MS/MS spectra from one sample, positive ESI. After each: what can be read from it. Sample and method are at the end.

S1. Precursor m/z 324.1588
218.0734; 86
221.0961; 23
233.0725; 34
233.0962; 999 C17H13O+ (loss of C3H9NO2)
234.1019; 183
235.0766; 20
250.0986; 124 C17H14O2+•
250.1231; 347 C17H16NO+ (loss of C3H6O2)
251.1273; 20
265.1225; 220 C18H17O2+ (loss of C2H5NO)
292.1341; 66 C19H18NO2+ (loss of CH4O)
324.1597; 63 precursor
Call: Composition C20H22NO3+; not identified further. It comes off at 5.2 min.

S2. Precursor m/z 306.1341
55.0548; 137 C4H7+
57.0704; 30
69.0701; 110 C5H9+
83.0858; 277 C6H11+
90.9769; 76
97.1013; 127 C7H13+
139.1482; 23
167.9938; 999 C7H6NS2+ (loss of C10H18)
306.1342; 226 precursor
Call: Ion formula probably C17H24NS2+. It comes off at 11.8 min.

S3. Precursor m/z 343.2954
60.0822; 36
67.0630; 31
68.9060; 39
73.0668; 39
81.0702; 56 C6H9+
95.0857; 176 C7H11+
107.0860; 81 C8H11+
109.1015; 81 C8H13+
135.1170; 51 C10H15+
147.1172; 48 C11H15+ (loss of C8H24N2O3)
159.1167; 48 C12H15+ (loss of C7H24N2O3)
201.1633; 48
226.8832; 37
235.0728; 40
240.2320; 999 C15H30NO+ (loss of C4H9NO2)
241.2348; 60
281.2189; 37
282.8862; 43
315.1593; 171
Call: Composition C19H39N2O3+; not identified further. Likely class: Carboxylic acids and derivatives. It comes off at 4.9 min.

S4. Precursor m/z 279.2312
55.0548; 86 C4H7+
67.0547; 537 C5H7+
69.0703; 330 C5H9+
79.0544; 125 C6H7+
81.0702; 999 C6H9+ (loss of C12H22O2)
93.0701; 248 C7H9+ (loss of C11H22O2)
95.0857; 914 C7H11+ (loss of C11H20O2)
107.0855; 262 C8H11+ (loss of C10H20O2)
109.1016; 462 C8H13+ (loss of C10H18O2)
119.0855; 96 C9H11+ (loss of C9H20O2)
121.1013; 239 C9H13+ (loss of C9H18O2)
123.1170; 333 C9H15+ (loss of C9H16O2)
133.1014; 98 C10H13+ (loss of C8H18O2)
135.1167; 214 C10H15+ (loss of C8H16O2)
137.1327; 96 C10H17+ (loss of C8H14O2)
145.1011; 98 C11H13+ (loss of C7H18O2)
147.1169; 102 C11H15+ (loss of C7H16O2)
159.1175; 81
161.1326; 107 C12H17+ (loss of C6H14O2)
173.1328; 114
206.1146; 525
261.2212; 307 C18H29O+ (loss of H2O)
Call: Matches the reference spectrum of FA 18:3: C18H30O2, ion [M+H]+. Compound class: fatty acid. It comes off at 5.3 min.

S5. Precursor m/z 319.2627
57.0705; 54 C4H9+
64.9780; 120
67.9920; 52
69.0705; 219 C5H9+
71.0859; 54 C5H11+
75.0757; 46
91.9129; 64
93.0704; 123 C7H9+
95.0857; 63 C7H11+
110.1053; 51
165.0920; 327 C10H13O2+ (loss of C11H22)
166.9866; 64
171.1175; 55 C13H15+ (loss of C8H20O2)
171.9234; 62
189.1284; 64 C13H17O+ (loss of C8H18O)
217.1584; 55 C15H21O+ (loss of C6H14O)
301.2544; 125
319.2632; 999 precursor
Call: Composition C21H35O2+; not identified further. It comes off at 7.8 min.

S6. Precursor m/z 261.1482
95.0492; 77 C6H7O+ (loss of C10H14O2)
95.0857; 80 C7H11+ (loss of C9H10O3)
97.0649; 68 C6H9O+ (loss of C10H12O2)
99.0442; 72
119.0856; 170 C9H11+ (loss of C7H10O3)
121.0653; 85 C8H9O+ (loss of C8H12O2)
123.0806; 91 C8H11O+ (loss of C8H10O2)
133.1013; 96 C10H13+ (loss of C6H8O3)
135.0805; 68 C9H11O+ (loss of C7H10O2)
145.1014; 77 C11H13+ (loss of C5H8O3)
147.0803; 132 C10H11O+ (loss of C6H10O2)
159.1170; 74 C12H15+ (loss of C4H6O3)
173.0961; 72 C12H13O+ (loss of C4H8O2)
173.1318; 97 C13H17+ (loss of C3H4O3)
183.1167; 139 C14H15+ (loss of C2H6O3)
187.1116; 68 C13H15O+ (loss of C3H6O2)
197.1327; 86 C15H17+ (loss of CH2O2 + H2O)
201.1275; 415 C14H17O+ (loss of C2H4O2)
215.1434; 168 C15H19O+ (loss of CH2O2)
225.1288; 71
243.1383; 163 C16H19O2+ (loss of H2O)
261.1488; 999 precursor
Call: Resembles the [M+H]+ spectrum of Rupestonic acid (C=C(C(=O)O)C1CCC(C)C2CC(=O)C(C)=C2C1, m/z 249.1485); the precursor differs by +C. That gives C16H20O3 ([M+H]+). The formula is firmer than the structure. It comes off at 5.3 min.

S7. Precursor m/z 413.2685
81.0702; 247 C6H9+
93.0702; 91 C7H9+
95.0856; 260 C7H11+
107.0859; 215 C8H11+
109.1014; 174 C8H13+
121.1014; 165 C9H13+
133.1010; 161 C10H13+
135.1169; 182 C10H15+
145.1014; 204 C11H13+
147.1169; 254 C11H15+
149.1327; 181 C11H17+
159.1170; 220 C12H15+
161.1324; 564 C12H17+
171.1168; 61 C13H15+
173.1325; 249 C13H17+
175.1486; 160 C13H19+
199.1488; 73 C15H19+
255.2111; 999 C19H27+ (loss of C7H10O4)
256.2146; 67
367.2964; 61
395.2575; 280 C26H35O3+ (loss of H2O)
413.2654; 223 precursor
Call: Composition C26H37O4+; not identified further. Likely class: Steroids and steroid derivatives. It comes off at 4.8 min.

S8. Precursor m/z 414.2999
76.0395; 744 C2H6NO2+
81.0700; 442 C6H9+
95.0855; 276 C7H11+
107.0854; 321 C8H11+
109.1015; 269 C8H13+
119.0854; 206 C9H11+
121.1011; 342 C9H13+
133.1012; 280 C10H13+
135.1169; 310 C10H15+
145.1010; 254 C11H13+
147.1168; 363 C11H15+
149.1328; 313 C11H17+
158.0815; 411 C7H12NO3+
159.1169; 222 C12H15+
161.1329; 398 C12H17+
175.1485; 325 C13H19+
189.1644; 232 C14H21+
201.1639; 433 C15H21+
215.1786; 418
321.2570; 429 C24H33+ (loss of C2H7NO3)
339.2676; 509 C24H35O+ (loss of C2H5NO2)
414.3003; 999 precursor
Call: Level 2: Glycoursodeoxycholic acid | C26H43NO5 | [M+H-2H2O]+ | CC(CCC(=O)NCC(=O)O)C1CCC2C3C(O)CC4CC(O)CCC4(C)C3CCC12C A positional isomer or stereoisomer could give the same spectrum. Class: Lipids and lipid-like molecules / Steroids and steroid derivatives. It comes off at 5.0 min.

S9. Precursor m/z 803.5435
180.1021; 405
413.2666; 999 C24H38NaO4+
414.2729; 147
Call: Composition C48H76NaO8+; not identified further. It comes off at 5.2 min.

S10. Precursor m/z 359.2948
81.0702; 350 C6H9+
85.0651; 787 C5H9O+
95.0857; 418 C7H11+
107.0858; 296 C8H11+
109.1013; 374 C8H13+
121.1015; 256 C9H13+
133.1013; 222 C10H13+
135.1170; 217 C10H15+
145.1015; 124 C11H13+
147.1168; 367 C11H15+
149.1331; 270 C11H17+
159.1167; 187 C12H15+
161.1324; 235 C12H17+ (loss of C12H22O2)
173.1329; 120 C13H17+ (loss of C11H22O2)
187.1482; 121 C14H19+ (loss of C10H20O2)
213.1637; 310 C16H21+ (loss of C8H18O2)
227.1797; 320 C17H23+ (loss of C7H16O2)
241.1956; 208 C18H25+ (loss of C6H14O2)
323.2737; 259 C24H35+ (loss of 2 H2O)
341.2841; 999 C24H37O+ (loss of H2O)
342.2875; 129
359.2953; 964 precursor
Call: Composition C24H39O2+; not identified further. Likely class: Steroids and steroid derivatives. It comes off at 5.5 min.
Chance of each structure: CC(CCCO)C1CCC2=C3CCC4CC(O)CCC4(C)C3CC(O)C21C as [M+H-H2O]+: 0.17; 5beta-Cholane-3alpha,7alpha,12alpha,24-tetrol, CC(CCCO)C1CCC2C3C(O)CC4CC(O)CCC4(C)C3CC(O)C12C as [M+H-2H2O]+: 0.07; none of these: 0.76

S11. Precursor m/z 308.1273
191.0863; 120 C15H11+ (loss of C4H7NO3)
219.0806; 157 C16H11O+ (loss of C3H7NO2)
249.0913; 999 C17H13O2+ (loss of C2H5NO)
250.0943; 69
308.1277; 63 precursor
Call: Composition C19H18NO3+; not identified further. It comes off at 5.3 min.

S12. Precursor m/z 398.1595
81.0702; 175 C6H9+
86.0601; 148 C4H8NO+
95.0854; 152 C7H11+
107.0856; 79 C8H11+
109.1012; 187 C8H13+
133.1009; 96 C10H13+
135.1166; 146 C10H15+
145.1016; 86 C11H13+
147.1173; 148 C11H15+
149.1328; 80 C11H17+
159.1169; 268 C12H15+
255.2102; 201
293.1051; 153 C18H15NO3+•
307.0965; 999 C19H15O4+ (loss of C3H9NO2)
308.1037; 546 C19H16O4+•
309.1003; 265
324.0993; 250 C19H16O5+•
335.1153; 152 C20H17NO4+•
339.1225; 273 C20H19O5+ (loss of C2H5NO)
351.1111; 683 C20H17NO5+•
357.2033; 82
366.1339; 489 C21H20NO5+ (loss of CH4O)
Call: Ion formula probably C22H24NO6+. It comes off at 5.4 min.

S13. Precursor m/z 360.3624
58.0656; 120 C3H8N+
91.0544; 481 C7H7+
156.8419; 59
268.2997; 242 C18H38N+ (loss of C7H8)
287.2137; 59
360.3629; 999 precursor
Call: [M]+ of C25H46N: Cetalkonium, CCCCCCCCCCCCCCCC[N+](C)(C)Cc1ccccc1, or an isomer much like it. Likely class: Benzene and substituted derivatives. It comes off at 7.6 min.
Chance of each structure for C25H46N [M]+: Cetalkonium, CCCCCCCCCCCCCCCC[N+](C)(C)Cc1ccccc1: 0.96; none of these: 0.04

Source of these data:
Source: Rattus norvegicus
Instrument: Q Exactive
Preparation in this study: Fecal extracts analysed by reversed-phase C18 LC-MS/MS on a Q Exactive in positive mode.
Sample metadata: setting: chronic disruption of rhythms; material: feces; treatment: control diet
Title: ONR Primary - Rat - fecal
